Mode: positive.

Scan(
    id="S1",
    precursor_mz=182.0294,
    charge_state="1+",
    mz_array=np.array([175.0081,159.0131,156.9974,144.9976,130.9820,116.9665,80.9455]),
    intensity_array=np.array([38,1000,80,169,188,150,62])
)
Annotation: No confident match or formula. Retention 42 s.

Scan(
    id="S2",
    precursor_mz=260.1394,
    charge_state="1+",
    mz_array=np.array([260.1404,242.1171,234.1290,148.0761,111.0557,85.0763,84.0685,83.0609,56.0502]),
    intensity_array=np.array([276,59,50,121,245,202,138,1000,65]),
    ion=["precursor","","","C9H10NO+","C5H7N2O+","C4H9N2+","","C4H7N2+","C3H6N+"]
)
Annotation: Tentative composition C14H18N3O2+. (p = 0.80). Retention 82 s.

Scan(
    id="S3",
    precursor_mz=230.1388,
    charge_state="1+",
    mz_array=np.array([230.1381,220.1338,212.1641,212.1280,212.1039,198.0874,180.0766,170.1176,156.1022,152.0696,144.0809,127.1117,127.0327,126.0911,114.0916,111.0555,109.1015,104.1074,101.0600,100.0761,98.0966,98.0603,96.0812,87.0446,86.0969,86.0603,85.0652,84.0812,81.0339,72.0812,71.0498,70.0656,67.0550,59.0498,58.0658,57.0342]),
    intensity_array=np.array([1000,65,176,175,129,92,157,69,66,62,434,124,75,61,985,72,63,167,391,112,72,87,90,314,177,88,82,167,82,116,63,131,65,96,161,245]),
    ion=["precursor","","","C11H18NO3+ (H2O lost)","C11H16O4+•","","","C9H16NO2+ (C2H4O2 lost)","C8H14NO2+ (C3H6O2 lost)","","C10H10N+ (CH10O4 lost)","C8H15O+","","C7H12NO+","C6H12NO+","","C8H13+","C5H14NO+","C5H9O2+","C5H10NO+","C6H12N+","C5H8NO+","C6H10N+","C4H7O2+","C5H12N+","C4H8NO+","C5H9O+","C5H10N+","C5H5O+","C4H10N+","C4H7O+","C4H8N+","C5H7+","C3H7O+","C3H8N+","C3H5O+"]
)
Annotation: C11H20NO4+; most likely C11H19NO4 as [M+H]+. No structure assigned. (p = 0.84). Retention 39 s.

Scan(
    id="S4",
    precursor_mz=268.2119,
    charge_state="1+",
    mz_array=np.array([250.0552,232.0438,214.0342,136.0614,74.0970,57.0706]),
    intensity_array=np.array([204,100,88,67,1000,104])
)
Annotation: No confident match or formula. Retention 79 s.

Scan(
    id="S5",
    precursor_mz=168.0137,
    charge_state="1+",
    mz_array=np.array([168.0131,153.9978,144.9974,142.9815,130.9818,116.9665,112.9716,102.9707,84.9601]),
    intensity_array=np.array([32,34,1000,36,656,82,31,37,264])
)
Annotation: Not annotated. Retention 43 s.

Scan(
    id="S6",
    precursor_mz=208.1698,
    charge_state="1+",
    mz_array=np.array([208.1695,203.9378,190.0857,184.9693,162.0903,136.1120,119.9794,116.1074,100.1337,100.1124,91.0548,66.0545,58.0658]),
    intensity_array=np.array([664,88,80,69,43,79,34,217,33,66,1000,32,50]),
    ion=["precursor","","","","","C9H14N+ (C4H8O lost)","","C6H14NO+ (C7H8 lost)","","C6H14N+","C7H7+","","C3H8N+"]
)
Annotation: Composition C13H22NO+; not identified further. Likely class: Benzene and substituted derivatives. (p = 1.00). Retention 85 s.
Ranked candidates for C13H22NO [M]+: C[N+](C)(CCCCO)Cc1ccccc1 (in silico), p=14%; CCC(O)C[N+](C)(C)Cc1ccccc1 (in silico), p=8%; something else, p=78%

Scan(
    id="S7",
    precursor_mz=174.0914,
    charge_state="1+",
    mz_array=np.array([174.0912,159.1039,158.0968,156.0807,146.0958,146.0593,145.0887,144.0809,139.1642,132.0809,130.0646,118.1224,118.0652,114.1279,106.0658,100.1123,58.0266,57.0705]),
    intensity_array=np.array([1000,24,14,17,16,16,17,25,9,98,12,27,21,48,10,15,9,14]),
    ion=["precursor","","","C11H10N+ (H2O lost)","C10H12N+ (CO lost)","C9H8NO+ (C2H4 lost)","C10H11N+•","C10H10N+ (CH2O lost)","","C9H10N+ (C2H2O lost)","C9H8N+ (C2H4O lost)","","C8H8N+ (C3H4O lost)","","C7H8N+ (C4H4O lost)","","",""]
)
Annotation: Composition C11H12NO+; not identified further. (p = 0.97). Retention 101 s.
Ranked candidates for C11H11NO [M+H]+: Pyroquilon, O=C1CCc2cccc3c2N1CC3, p=29%; something else, p=71%

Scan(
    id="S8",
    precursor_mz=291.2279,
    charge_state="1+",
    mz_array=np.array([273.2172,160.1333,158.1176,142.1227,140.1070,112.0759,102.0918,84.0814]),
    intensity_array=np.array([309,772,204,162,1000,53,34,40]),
    ion=["C14H29N2O3+ (H2O lost)","C8H18NO2+","C8H16NO2+","C8H16NO+","C8H14NO+","C6H10NO+","",""]
)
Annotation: C14H31N2O4+; most likely C14H30N2O4 as [M+H]+. No structure assigned. (p = 0.95). Retention 39 s.

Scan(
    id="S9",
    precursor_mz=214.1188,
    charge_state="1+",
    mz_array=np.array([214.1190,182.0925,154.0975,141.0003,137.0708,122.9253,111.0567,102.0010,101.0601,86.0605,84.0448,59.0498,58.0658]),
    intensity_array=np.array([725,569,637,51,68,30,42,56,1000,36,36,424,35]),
    ion=["precursor","C8H12N3O2+ (CH4O lost)","C7H12N3O+ (C2H4O2 lost)","","C7H9N2O+ (C2H7NO2 lost)","","","","C5H9O2+","","","C3H7O+",""]
)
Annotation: C9H16N3O3+; most likely C9H15N3O3 as [M+H]+. No structure assigned. (p = 0.96). Retention 55 s.

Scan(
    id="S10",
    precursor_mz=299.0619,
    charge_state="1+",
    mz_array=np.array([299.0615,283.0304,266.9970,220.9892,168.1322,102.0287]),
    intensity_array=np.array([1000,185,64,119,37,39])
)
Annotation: No confident match or formula. Retention 54 s.

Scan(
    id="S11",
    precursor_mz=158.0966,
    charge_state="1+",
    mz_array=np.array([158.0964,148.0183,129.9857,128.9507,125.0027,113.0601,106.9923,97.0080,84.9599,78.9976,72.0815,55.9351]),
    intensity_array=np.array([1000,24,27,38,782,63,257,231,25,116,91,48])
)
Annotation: Unassigned. Retention 43 s.

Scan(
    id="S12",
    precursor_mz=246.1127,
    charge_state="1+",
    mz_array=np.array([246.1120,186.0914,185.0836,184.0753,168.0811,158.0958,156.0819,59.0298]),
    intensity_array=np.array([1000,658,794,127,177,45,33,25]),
    ion=["precursor","C12H12NO+ (C2H4O2 lost)","C12H11NO+•","C12H10NO+ (C2H6O2 lost)","C12H10N+ (C2H6O3 lost)","C11H12N+ (C3H4O3 lost)","C11H10N+ (C3H6O3 lost)",""]
)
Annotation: Composition C14H16NO3+; not identified further. (p = 0.99). Retention 55 s.

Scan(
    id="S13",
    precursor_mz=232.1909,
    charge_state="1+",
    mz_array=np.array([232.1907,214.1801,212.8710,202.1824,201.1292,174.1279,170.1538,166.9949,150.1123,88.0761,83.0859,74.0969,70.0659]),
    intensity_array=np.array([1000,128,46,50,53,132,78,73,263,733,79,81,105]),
    ion=["precursor","C12H24NO2+ (H2O lost)","","","","","C10H20NO+ (C2H6O2 lost)","","C6H16NO3+ (C6H10 lost)","C4H10NO+","C6H11+","C4H12N+","C4H8N+"]
)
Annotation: C12H26NO3+; most likely C12H25NO3 as [M+H]+. No structure assigned. Likely class: Organonitrogen compounds. (p = 0.91). Retention 74 s.
Ranked candidates for C12H25NO3 [M+H]+: 2-[cyclohexyl-[2-(2-hydroxyethoxy)ethyl]amino]ethanol, OCCOCCN(CCO)C1CCCCC1, p=48%; something else, p=52%

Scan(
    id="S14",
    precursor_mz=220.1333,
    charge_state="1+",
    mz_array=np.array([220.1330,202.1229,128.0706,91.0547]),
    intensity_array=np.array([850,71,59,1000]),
    ion=["precursor","C13H16NO+ (H2O lost)","C6H10NO2+ (C7H8 lost)","C7H7+"]
)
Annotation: Composition C13H18NO2+; not identified further. (p = 1.00). Retention 97 s.

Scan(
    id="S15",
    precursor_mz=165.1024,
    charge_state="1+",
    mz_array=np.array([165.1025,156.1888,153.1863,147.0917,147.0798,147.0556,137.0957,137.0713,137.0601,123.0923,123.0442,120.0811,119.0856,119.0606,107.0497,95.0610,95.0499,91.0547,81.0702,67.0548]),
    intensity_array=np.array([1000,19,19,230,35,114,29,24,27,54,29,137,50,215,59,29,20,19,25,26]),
    ion=["precursor","","","C9H11N2+ (H2O lost)","","","","C7H9N2O+ (C2H4 lost)","","C7H11N2+ (C2H2O lost)","","C8H10N+ (CH3NO lost)","","C7H7N2+ (C2H6O lost)","C7H7O+ (C2H6N2 lost)","C5H7N2+ (C4H6O lost)","C6H7O+ (C3H6N2 lost)","C7H7+ (C2H6N2O lost)","C6H9+ (C3H4N2O lost)","C5H7+ (C4H6N2O lost)"]
)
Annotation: Composition C9H13N2O+; not identified further. (p = 0.94). Retention 53 s.

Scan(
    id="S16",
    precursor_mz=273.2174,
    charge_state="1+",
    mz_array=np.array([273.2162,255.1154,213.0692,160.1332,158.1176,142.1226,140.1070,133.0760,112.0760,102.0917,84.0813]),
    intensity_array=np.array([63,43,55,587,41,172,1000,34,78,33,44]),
    ion=["precursor","","","C8H18NO2+","C8H16NO2+","C8H16NO+","C8H14NO+","","C6H10NO+","","C5H10N+"]
)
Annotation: Composition C14H29N2O3+; not identified further. (p = 0.97). Retention 40 s.

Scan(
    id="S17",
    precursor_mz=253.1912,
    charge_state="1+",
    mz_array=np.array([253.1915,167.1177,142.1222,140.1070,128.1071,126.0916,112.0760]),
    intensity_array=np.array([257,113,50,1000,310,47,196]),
    ion=["precursor","C9H15N2O+ (C5H10O lost)","C8H16NO+","C8H14NO+","C7H14NO+","C7H12NO+","C6H10NO+"]
)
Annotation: Composition C14H25N2O2+; not identified further. (p = 1.00). Retention 40 s.

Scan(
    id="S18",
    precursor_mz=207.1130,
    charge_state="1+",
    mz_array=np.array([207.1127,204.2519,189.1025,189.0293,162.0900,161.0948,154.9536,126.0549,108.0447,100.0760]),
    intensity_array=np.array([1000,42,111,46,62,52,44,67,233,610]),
    ion=["precursor","","C11H13N2O+ (H2O lost)","","","","","C6H8NO2+ (C5H7N lost)","C6H6NO+ (C5H9NO lost)","C5H10NO+"]
)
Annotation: C11H15N2O2+; most likely C11H14N2O2 as [M+H]+. No structure assigned. (p = 0.81). Retention 78 s.

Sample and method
Source given for the study: environmental samples
Mass spectrometer: Q Exactive HF
Preparation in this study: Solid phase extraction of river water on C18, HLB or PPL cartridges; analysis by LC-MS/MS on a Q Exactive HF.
Material: river water dissolved organic matter
Extract: HLB solid phase extraction
Dataset: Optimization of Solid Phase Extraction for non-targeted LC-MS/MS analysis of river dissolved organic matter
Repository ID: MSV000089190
